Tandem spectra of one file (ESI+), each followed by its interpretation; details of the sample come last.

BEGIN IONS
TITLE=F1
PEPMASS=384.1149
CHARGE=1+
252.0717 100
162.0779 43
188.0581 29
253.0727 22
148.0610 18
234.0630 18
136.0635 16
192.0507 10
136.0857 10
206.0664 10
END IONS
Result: [M+H]+ of C14H17N5O8: S-N6-succinyladenosine, O=C(O)CC(Nc1ncnc2c1ncn2C1OC(CO)C(O)C1O)C(=O)O. (p = 0.92). RT 169 s.
Peak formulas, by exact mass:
- 136.0635 C7H8N2O+•
- 162.0779 C7H8N5+
- 188.0581 C10H8N2O2+•
- 234.0630 C9H8N5O3+ (C5H10O5 lost)
Chance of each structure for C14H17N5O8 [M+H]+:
- S-N6-succinyladenosine, O=C(O)CC(Nc1ncnc2c1ncn2C1OC(CO)C(O)C1O)C(=O)O: 92%
- something else: 8%

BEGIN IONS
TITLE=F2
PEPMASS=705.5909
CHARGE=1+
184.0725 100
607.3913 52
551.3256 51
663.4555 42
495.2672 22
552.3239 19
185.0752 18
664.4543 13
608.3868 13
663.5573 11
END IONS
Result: Level 3: SM 34:0;O2 | C39H81N2O6P | [M+H]+. RT 591 s.
Peak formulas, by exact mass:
- 184.0725 C5H15NO4P+

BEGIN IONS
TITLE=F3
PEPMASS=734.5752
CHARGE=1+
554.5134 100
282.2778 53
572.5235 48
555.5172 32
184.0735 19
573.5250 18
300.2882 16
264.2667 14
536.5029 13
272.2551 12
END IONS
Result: Likely formula C40H79NO10 ([M+H]+, ion C40H80NO10+). (p = 0.96). RT 613 s.
Peak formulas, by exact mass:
- 184.0735 C9H12O4+•
- 282.2778 C18H36NO+
- 300.2882 C18H38NO2+
- 536.5029 C34H66NO3+ (C6H14O7 lost)
- 554.5134 C34H68NO4+ (C6H12O6 lost)
- 572.5235 C34H70NO5+ (C6H10O5 lost)

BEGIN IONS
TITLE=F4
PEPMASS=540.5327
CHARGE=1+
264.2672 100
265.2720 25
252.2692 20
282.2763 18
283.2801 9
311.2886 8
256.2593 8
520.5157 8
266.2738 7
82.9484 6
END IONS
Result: The ion is C34H70NO3+. (p = 0.94). RT 761 s.
Peak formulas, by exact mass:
- 252.2692 C17H34N+
- 264.2672 C18H34N+

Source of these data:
Sample origin: Mus musculus
MS platform: maXis
Sex: female
Health: healthy
Extract: ethanol-water (9:1)
Method: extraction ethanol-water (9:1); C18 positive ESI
Genotype: specific pathogen free
Title: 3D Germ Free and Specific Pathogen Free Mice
